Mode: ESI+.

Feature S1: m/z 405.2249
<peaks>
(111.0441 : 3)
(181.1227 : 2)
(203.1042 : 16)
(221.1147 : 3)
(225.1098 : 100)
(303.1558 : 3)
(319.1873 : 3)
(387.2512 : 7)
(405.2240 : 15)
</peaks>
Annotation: Likely formula C21H34O6 ([M+Na]+, ion C21H34NaO6+). Confidence 0.98. Observed at 7.2 min.
Peaks: 405.2240 precursor | 225.1098 C10H18NaO4+ | 203.1042 C11H16NaO2+

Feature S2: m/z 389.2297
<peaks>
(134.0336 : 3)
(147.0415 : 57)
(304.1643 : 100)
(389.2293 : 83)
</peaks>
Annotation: Ion formula C21H34NaO5+; adduct and structure open. This ion alone may not settle the call. Confidence 0.96. Observed at 7.4 min.
Peaks: 389.2293 precursor | 304.1643 C16H25NaO4+• | 147.0415 C7H8NaO2+

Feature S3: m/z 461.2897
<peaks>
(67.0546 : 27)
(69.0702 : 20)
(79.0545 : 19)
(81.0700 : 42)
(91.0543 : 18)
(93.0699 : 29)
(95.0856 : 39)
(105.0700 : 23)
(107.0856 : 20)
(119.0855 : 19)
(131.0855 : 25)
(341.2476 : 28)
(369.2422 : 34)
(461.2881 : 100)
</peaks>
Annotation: Ion formula C27H41O6+; adduct and structure open. Confidence 0.99. Observed at 7.1 min.
Peaks: 461.2881 precursor | 369.2422 C24H33O3+ | 341.2476 C23H33O2+ | 131.0855 C10H11+ | 119.0855 C9H11+ | 107.0856 C8H11+ | 105.0700 C8H9+ | 95.0856 C7H11+ | 93.0699 C7H9+ | 91.0543 C7H7+ | 81.0700 C6H9+ | 79.0545 C6H7+ | 69.0702 C5H9+ | 67.0546 C5H7+

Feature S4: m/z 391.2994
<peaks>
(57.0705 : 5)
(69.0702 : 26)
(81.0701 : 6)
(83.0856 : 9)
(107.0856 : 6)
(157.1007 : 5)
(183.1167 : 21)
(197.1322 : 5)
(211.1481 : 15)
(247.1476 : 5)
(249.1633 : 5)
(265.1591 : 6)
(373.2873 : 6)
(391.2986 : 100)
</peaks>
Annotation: Ion formula C28H39O+; adduct and structure open. Confidence 0.92. Observed at 7.0 min.
Peaks: 391.2986 precursor | 265.1591 C19H21O+ | 249.1633 C19H21+ | 247.1476 C19H19+ | 211.1481 C16H19+ | 197.1322 C15H17+ | 183.1167 C14H15+ | 157.1007 C12H13+ | 107.0856 C8H11+ | 83.0856 C6H11+ | 81.0701 C6H9+ | 69.0702 C5H9+ | 57.0705 C4H9+

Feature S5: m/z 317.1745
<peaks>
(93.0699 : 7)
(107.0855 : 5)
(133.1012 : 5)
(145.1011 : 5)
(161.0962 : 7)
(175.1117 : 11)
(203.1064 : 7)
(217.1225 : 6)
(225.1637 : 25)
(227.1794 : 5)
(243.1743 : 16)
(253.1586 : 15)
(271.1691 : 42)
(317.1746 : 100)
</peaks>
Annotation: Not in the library, but it fragments like Gibberellin A12 (C=C1CC23CC1CCC2C1(C)CCCC(C)(C(=O)O)C1C3C(=O)O) offset by -16.0313 = -CH4. So [M+H]+ of C19H24O4. The link is tentative. Observed at 7.0 min.
Peaks: 317.1746 precursor | 271.1691 C18H23O2+ | 253.1586 C18H21O+ | 243.1743 C17H23O+ | 227.1794 C17H23+ | 225.1637 C17H21+ | 217.1225 C14H17O2+ | 203.1064 C13H15O2+ | 145.1011 C11H13+ | 107.0855 C8H11+ | 93.0699 C7H9+

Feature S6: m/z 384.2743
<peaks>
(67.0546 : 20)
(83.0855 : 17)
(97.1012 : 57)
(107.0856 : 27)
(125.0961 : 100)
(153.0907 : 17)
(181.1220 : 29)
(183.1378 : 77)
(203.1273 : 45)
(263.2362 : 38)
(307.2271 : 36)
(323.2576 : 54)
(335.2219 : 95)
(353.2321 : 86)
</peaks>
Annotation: Ion formula probably C21H38NO5+. Confidence 0.78. Observed at 7.5 min.
Peaks: 353.2321 C20H33O5+ | 335.2219 C20H31O4+ | 323.2576 C20H35O3+ | 307.2271 C19H31O3+ | 263.2362 C18H31O+ | 203.1273 C10H19O4+ | 183.1378 C11H19O2+ | 181.1220 C11H17O2+ | 153.0907 C9H13O2+ | 125.0961 C8H13O+ | 107.0856 C8H11+ | 97.1012 C7H13+ | 83.0855 C6H11+ | 67.0546 C5H7+

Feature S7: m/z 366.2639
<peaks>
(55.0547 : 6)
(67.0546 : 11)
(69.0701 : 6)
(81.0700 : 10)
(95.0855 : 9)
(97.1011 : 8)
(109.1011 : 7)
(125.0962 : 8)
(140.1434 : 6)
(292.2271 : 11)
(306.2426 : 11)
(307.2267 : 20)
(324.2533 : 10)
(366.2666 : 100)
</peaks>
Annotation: Not annotated. Observed at 7.0 min.

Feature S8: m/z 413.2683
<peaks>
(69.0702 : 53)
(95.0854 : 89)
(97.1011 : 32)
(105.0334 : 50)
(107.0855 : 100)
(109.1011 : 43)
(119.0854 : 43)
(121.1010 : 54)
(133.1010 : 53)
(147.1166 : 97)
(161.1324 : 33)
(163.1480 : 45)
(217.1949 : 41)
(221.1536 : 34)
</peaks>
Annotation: Ion formula probably C26H37O4+. Class: Prenol lipids. Confidence 0.88. Observed at 7.8 min.
Peaks: 221.1536 C14H21O2+ | 217.1949 C16H25+ | 163.1480 C12H19+ | 161.1324 C12H17+ | 119.0854 C9H11+ | 109.1011 C8H13+ | 107.0855 C8H11+ | 105.0334 C7H5O+ | 97.1011 C7H13+ | 95.0854 C7H11+ | 69.0702 C5H9+

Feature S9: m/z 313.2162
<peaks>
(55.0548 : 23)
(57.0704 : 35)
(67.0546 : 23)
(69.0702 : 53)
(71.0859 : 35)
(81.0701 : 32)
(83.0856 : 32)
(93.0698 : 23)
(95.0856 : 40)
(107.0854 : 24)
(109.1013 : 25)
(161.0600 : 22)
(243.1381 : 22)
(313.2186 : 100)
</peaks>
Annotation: Not annotated. Observed at 7.1 min.

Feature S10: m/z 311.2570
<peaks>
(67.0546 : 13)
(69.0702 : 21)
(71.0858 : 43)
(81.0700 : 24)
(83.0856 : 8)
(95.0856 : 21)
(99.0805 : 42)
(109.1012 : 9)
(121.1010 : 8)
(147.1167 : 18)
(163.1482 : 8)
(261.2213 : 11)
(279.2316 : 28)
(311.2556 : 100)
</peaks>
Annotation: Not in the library, but it fragments like FA 18:2;O offset by +14.0157 = +CH2. That gives C19H34O3 ([M+H]+). Probably one more CH2 (methylated form or homolog); the site is not known. Observed at 7.4 min.
Peaks: 311.2556 precursor | 279.2316 C18H31O2+ | 261.2213 C18H29O+ | 163.1482 C12H19+ | 109.1012 C8H13+ | 99.0805 C6H11O+ | 95.0856 C7H11+ | 83.0856 C6H11+ | 81.0700 C6H9+ | 71.0858 C5H11+ | 69.0702 C5H9+ | 67.0546 C5H7+

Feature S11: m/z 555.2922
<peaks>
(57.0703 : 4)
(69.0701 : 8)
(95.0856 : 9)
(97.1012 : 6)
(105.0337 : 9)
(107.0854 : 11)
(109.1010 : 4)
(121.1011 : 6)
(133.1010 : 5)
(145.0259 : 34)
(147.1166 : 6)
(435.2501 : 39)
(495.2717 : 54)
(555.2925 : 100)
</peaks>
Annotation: Likely formula C30H44O8 ([M+Na]+, ion C30H44NaO8+). Confidence 0.98. Observed at 7.8 min.
Peaks: 555.2925 precursor | 495.2717 C28H40NaO6+ | 435.2501 C26H36NaO4+ | 145.0259 C7H6NaO2+ | 109.1010 C8H13+ | 107.0854 C8H11+ | 105.0337 C7H5O+ | 97.1012 C7H13+ | 95.0856 C7H11+ | 69.0701 C5H9+ | 57.0703 C4H9+

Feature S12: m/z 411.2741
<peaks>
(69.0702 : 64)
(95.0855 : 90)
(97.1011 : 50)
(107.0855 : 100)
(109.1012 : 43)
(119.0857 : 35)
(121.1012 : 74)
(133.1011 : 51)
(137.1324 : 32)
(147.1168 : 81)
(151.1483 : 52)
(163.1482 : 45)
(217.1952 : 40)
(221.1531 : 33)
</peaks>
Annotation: Ion formula probably C23H39O6+. This ion alone may not settle the call. Confidence 0.76. Observed at 7.1 min.
Peaks: 221.1531 C14H21O2+ | 217.1952 C16H25+ | 163.1482 C12H19+ | 151.1483 C11H19+ | 137.1324 C10H17+ | 119.0857 C9H11+ | 109.1012 C8H13+ | 107.0855 C8H11+ | 97.1011 C7H13+ | 95.0855 C7H11+ | 69.0702 C5H9+

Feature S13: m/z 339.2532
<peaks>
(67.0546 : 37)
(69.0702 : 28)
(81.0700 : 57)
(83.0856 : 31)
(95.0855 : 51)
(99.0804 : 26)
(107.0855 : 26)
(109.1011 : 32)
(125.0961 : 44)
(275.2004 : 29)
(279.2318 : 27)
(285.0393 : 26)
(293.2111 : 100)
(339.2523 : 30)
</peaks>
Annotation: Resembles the [M+H]+ spectrum of FA 18:2;O (m/z 297.2424); the precursor differs by +C2H2O. So [M+H]+ of C20H34O4. The formula is firmer than the structure. Observed at 7.2 min.
Peaks: 339.2523 precursor | 279.2318 C18H31O2+ | 125.0961 C8H13O+ | 109.1011 C8H13+ | 107.0855 C8H11+ | 99.0804 C6H11O+ | 95.0855 C7H11+ | 83.0856 C6H11+ | 81.0700 C6H9+ | 69.0702 C5H9+ | 67.0546 C5H7+

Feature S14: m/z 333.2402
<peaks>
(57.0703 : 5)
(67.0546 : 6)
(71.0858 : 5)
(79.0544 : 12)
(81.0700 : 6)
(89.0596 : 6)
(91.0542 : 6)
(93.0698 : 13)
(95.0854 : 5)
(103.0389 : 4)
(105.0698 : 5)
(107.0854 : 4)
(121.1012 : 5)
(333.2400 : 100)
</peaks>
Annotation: Ion formula C19H34NaO3+; adduct and structure open. This ion alone may not settle the call. Confidence 0.95. Observed at 7.2 min.
Peaks: 333.2400 precursor | 107.0854 C8H11+ | 105.0698 C8H9+ | 103.0389 C4H7O3+ | 95.0854 C7H11+ | 93.0698 C7H9+ | 91.0542 C7H7+ | 81.0700 C6H9+ | 79.0544 C6H7+ | 71.0858 C5H11+ | 67.0546 C5H7+ | 57.0703 C4H9+

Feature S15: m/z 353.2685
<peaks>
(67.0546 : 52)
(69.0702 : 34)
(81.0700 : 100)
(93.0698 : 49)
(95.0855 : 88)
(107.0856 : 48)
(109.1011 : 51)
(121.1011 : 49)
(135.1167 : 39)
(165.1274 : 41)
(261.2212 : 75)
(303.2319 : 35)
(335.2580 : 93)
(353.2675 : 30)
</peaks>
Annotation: Likely formula C21H36O4 ([M+H]+, ion C21H37O4+). Class: Fatty Acyls. Confidence 0.93. Observed at 7.4 min.
Peaks: 353.2675 precursor | 335.2580 C21H35O3+ | 303.2319 C20H31O2+ | 261.2212 C18H29O+ | 165.1274 C11H17O+ | 109.1011 C8H13+ | 107.0856 C8H11+ | 95.0855 C7H11+ | 93.0698 C7H9+ | 81.0700 C6H9+ | 69.0702 C5H9+ | 67.0546 C5H7+

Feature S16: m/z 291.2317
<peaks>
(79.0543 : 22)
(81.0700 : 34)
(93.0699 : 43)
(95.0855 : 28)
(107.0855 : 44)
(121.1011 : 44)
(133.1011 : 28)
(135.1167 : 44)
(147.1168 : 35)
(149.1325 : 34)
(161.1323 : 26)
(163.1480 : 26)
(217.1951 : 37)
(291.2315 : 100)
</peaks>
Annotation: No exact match. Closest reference: FA 18:4 ethyl ester ([M+H]+ 305.2475), shifted by -14.0157 (-CH2). Formula C19H30O2, [M+H]+. Likely change: one CH2 fewer (demethylated form or lower homolog). The link is tentative. Observed at 7.3 min.
Peaks: 291.2315 precursor | 217.1951 C16H25+ | 163.1480 C12H19+ | 161.1323 C12H17+ | 149.1325 C11H17+ | 107.0855 C8H11+ | 95.0855 C7H11+ | 93.0699 C7H9+ | 81.0700 C6H9+ | 79.0543 C6H7+

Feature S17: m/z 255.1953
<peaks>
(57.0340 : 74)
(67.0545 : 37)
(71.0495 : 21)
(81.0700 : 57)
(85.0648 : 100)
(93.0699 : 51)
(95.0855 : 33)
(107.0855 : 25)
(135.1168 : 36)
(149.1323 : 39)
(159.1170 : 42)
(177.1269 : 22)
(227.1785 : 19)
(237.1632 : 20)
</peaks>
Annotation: Ion formula C15H27O3+; adduct and structure open. Confidence 0.99. Observed at 7.9 min.
Peaks: 177.1269 C12H17O+ | 159.1170 C12H15+ | 149.1323 C11H17+ | 107.0855 C8H11+ | 95.0855 C7H11+ | 93.0699 C7H9+ | 85.0648 C5H9O+ | 81.0700 C6H9+ | 71.0495 C4H7O+ | 67.0545 C5H7+ | 57.0340 C3H5O+

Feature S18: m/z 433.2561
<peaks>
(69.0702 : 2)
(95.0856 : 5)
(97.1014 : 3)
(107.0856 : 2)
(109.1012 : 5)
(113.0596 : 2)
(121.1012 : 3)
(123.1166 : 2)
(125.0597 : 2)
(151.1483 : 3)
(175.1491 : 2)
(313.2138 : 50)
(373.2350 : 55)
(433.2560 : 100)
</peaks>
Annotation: Likely formula C23H38O6 ([M+Na]+, ion C23H38NaO6+). Confidence 0.99. Observed at 7.2 min.
Peaks: 433.2560 precursor | 373.2350 C21H34NaO4+ | 313.2138 C19H30NaO2+ | 151.1483 C11H19+ | 123.1166 C9H15+ | 109.1012 C8H13+ | 107.0856 C8H11+ | 97.1014 C7H13+ | 95.0856 C7H11+

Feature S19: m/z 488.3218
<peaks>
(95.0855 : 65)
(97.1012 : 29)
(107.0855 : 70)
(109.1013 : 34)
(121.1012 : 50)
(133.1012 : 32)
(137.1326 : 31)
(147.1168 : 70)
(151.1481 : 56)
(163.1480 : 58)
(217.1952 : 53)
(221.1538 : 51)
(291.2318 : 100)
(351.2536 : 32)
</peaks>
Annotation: Likely formula C25H42O8 ([M+NH4]+, ion C25H46NO8+). Confidence 0.99. Observed at 7.0 min.
Peaks: 351.2536 C21H35O4+ | 291.2318 C19H31O2+ | 221.1538 C14H21O2+ | 217.1952 C16H25+ | 163.1480 C12H19+ | 151.1481 C11H19+ | 137.1326 C10H17+ | 109.1013 C8H13+ | 107.0855 C8H11+ | 97.1012 C7H13+ | 95.0855 C7H11+

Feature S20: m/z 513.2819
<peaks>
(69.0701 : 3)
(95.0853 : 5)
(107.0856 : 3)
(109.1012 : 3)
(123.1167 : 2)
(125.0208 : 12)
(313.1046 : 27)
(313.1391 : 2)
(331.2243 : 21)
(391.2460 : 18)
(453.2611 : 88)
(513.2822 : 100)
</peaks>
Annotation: Likely formula C28H42O7 ([M+Na]+, ion C28H42NaO7+). Confidence 0.96. Observed at 7.3 min.
Peaks: 513.2822 precursor | 453.2611 C26H38NaO5+ | 391.2460 C21H36NaO5+ | 331.2243 C19H32NaO3+ | 313.1046 C16H18NaO5+ | 125.0208 C4H6NaO3+ | 95.0853 C7H11+

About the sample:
Source given for the study: environmental samples
MS platform: Q Exactive
Run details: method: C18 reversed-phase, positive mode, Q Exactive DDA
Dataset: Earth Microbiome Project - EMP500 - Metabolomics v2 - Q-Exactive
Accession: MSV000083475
